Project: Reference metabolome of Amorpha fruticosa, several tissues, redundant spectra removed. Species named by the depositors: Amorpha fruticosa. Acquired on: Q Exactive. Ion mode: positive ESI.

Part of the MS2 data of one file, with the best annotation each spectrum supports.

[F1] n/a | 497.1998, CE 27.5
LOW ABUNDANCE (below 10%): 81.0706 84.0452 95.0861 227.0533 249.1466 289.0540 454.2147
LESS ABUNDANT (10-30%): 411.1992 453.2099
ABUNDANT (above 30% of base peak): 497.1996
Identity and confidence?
C22H34NaO11+; most likely C22H34O11 as [M+Na]+. No structure assigned. Confidence 0.93.
Assigned peaks: 497.1996: C22H34NaO11+ (precursor); 453.2099: C21H34NaO9+; 411.1992: C19H32NaO8+; 249.1466: C13H22NaO3+

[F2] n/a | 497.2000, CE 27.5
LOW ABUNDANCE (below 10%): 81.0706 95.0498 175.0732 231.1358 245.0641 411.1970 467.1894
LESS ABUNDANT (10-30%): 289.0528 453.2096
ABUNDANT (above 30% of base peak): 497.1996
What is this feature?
C22H34NaO11+; most likely C22H34O11 as [M+Na]+. No structure assigned. Confidence 0.97.
Assigned peaks: 497.1996: C22H34NaO11+ (precursor); 467.1894: C21H32NaO10+; 453.2096: C21H34NaO9+; 289.0528: C9H14NaO9+; 245.0641: C8H14NaO7+; 231.1358: C13H20NaO2+; 175.0732: C9H12NaO2+; 95.0498: C6H7O+; 81.0706: C6H9+

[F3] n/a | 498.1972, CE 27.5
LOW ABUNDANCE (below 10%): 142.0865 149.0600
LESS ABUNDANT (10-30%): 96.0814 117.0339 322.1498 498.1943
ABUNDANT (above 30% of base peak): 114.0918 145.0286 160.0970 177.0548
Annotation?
Composition C23H32NO11+; not identified further. Confidence 0.97.
Assigned peaks: 498.1943: C23H32NO11+ (precursor); 322.1498: C13H24NO8+; 177.0548: C10H9O3+; 160.0970: C7H14NO3+; 149.0600: C9H9O2+; 145.0286: C9H5O2+; 142.0865: C7H12NO2+; 117.0339: C8H5O+; 114.0918: C6H12NO+; 96.0814: C6H10N+

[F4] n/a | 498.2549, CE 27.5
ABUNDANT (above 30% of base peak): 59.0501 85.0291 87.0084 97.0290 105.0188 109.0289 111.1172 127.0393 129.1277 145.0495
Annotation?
C21H40NO12+; most likely C21H36O12 as [M+NH4]+. No structure assigned. Confidence 0.98.
Assigned peaks: 145.0495: C6H9O4+; 129.1277: C8H17O+; 127.0393: C6H7O3+; 111.1172: C8H15+; 109.0289: C6H5O2+; 105.0188: C3H5O4+; 97.0290: C5H5O2+; 87.0084: C3H3O3+; 85.0291: C4H5O2+; 59.0501: C3H7O+

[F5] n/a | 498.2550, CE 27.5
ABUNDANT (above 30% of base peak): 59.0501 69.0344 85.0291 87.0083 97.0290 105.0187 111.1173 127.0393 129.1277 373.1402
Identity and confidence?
Composition C21H40NO12+; not identified further. Confidence 0.99.
Assigned peaks: 129.1277: C8H17O+; 127.0393: C6H7O3+; 111.1173: C8H15+; 105.0187: C3H5O4+; 97.0290: C5H5O2+; 87.0083: C3H3O3+; 85.0291: C4H5O2+; 69.0344: C4H5O+; 59.0501: C3H7O+

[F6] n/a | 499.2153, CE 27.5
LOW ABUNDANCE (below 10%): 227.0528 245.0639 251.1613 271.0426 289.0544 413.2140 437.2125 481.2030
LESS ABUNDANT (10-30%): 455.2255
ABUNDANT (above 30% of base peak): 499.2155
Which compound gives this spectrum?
C22H36NaO11+; most likely C22H36O11 as [M+Na]+. No structure assigned. Confidence 0.96.
Assigned peaks: 499.2155: C22H36NaO11+ (precursor); 455.2255: C21H36NaO9+; 413.2140: C19H34NaO8+; 289.0544: C9H14NaO9+; 271.0426: C9H12NaO8+; 251.1613: C13H24NaO3+; 245.0639: C8H14NaO7+; 227.0528: C8H12NaO6+

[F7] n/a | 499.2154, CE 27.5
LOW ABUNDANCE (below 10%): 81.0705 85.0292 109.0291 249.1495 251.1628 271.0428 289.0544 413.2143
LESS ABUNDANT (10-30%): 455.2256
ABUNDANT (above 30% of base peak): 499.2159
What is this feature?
C22H36NaO11+; most likely C22H36O11 as [M+Na]+. No structure assigned. Confidence 0.91.
Assigned peaks: 499.2159: C22H36NaO11+ (precursor); 455.2256: C21H36NaO9+; 413.2143: C19H34NaO8+; 289.0544: C9H14NaO9+; 271.0428: C9H12NaO8+; 251.1628: C13H24NaO3+; 249.1495: C15H21O3+; 109.0291: C6H5O2+; 85.0292: C4H5O2+; 81.0705: C6H9+

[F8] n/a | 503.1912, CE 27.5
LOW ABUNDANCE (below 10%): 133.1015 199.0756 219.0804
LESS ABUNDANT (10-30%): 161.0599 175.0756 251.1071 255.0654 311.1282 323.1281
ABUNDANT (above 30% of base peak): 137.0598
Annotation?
Composition C26H31O10+; not identified further. Likely class: 2-arylbenzofuran flavonoids. Confidence 1.00.
Assigned peaks: 323.1281: C20H19O4+; 311.1282: C19H19O4+; 255.0654: C15H11O4+; 251.1071: C17H15O2+; 219.0804: C16H11O+; 199.0756: C13H11O2+; 175.0756: C11H11O2+; 161.0599: C10H9O2+; 137.0598: C8H9O2+; 133.1015: C10H13+

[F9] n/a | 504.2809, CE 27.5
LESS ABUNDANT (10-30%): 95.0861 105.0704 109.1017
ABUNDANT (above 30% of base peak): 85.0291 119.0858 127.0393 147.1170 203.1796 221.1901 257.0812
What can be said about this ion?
C24H42NO10+; most likely C24H38O10 as [M+NH4]+. No structure assigned. Confidence 0.98.
Assigned peaks: 257.0812: C15H13O4+; 221.1901: C15H25O+; 203.1796: C15H23+; 147.1170: C11H15+; 127.0393: C6H7O3+; 119.0858: C9H11+; 109.1017: C8H13+; 105.0704: C8H9+; 95.0861: C7H11+; 85.0291: C4H5O2+

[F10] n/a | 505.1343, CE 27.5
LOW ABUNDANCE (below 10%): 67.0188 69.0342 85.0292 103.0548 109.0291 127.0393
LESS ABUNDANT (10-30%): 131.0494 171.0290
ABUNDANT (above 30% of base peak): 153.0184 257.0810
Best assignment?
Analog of 6''-Malonylcosmosiin (O=C(O)CC(=O)OCC1OC(Oc2cc(O)c3c(=O)cc(-c4ccc(O)cc4)oc3c2)C(O)C(O)C1O); mass difference -13.9793, +H2 -O. So [M+H]+ of C24H24O12. Treat the relationship as a lead only.
Assigned peaks: 257.0810: C15H13O4+; 171.0290: C7H7O5+; 153.0184: C7H5O4+; 131.0494: C9H7O+; 69.0342: C4H5O+; 67.0188: C4H3O+

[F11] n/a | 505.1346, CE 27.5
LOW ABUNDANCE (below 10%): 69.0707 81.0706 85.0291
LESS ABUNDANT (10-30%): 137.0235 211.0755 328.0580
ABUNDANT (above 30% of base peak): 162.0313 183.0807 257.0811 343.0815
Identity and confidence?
C24H25O12+; most likely C24H24O12 as [M+H]+. No structure assigned. Confidence 0.99.
Assigned peaks: 343.0815: C18H15O7+; 328.0580: C17H12O7+•; 257.0811: C15H13O4+; 211.0755: C14H11O2+; 183.0807: C13H11O+; 162.0313: C9H6O3+•; 137.0235: C7H5O3+; 85.0291: C4H5O2+; 81.0706: C6H9+; 69.0707: C5H9+

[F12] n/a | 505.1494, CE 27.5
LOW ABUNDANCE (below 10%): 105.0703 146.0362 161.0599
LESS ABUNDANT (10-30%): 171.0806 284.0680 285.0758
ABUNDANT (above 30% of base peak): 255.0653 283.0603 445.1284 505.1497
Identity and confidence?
C28H25O9+; most likely C28H24O9 as [M+H]+. No structure assigned. Likely class: Isoflavonoids. Confidence 1.00.
Assigned peaks: 505.1497: C28H25O9+ (precursor); 445.1284: C26H21O7+; 285.0758: C16H13O5+; 284.0680: C16H12O5+•; 283.0603: C16H11O5+; 255.0653: C15H11O4+; 171.0806: C12H11O+; 161.0599: C10H9O2+; 105.0703: C8H9+
Possible structures for C28H24O9 [M+H]+ (probability): COc1ccc(-c2coc3c4c(ccc3c2=O)OC(c2ccc(O)c(OC)c2)C(COC(C)=O)O4)cc1 (in silico) 13%; not listed 87%
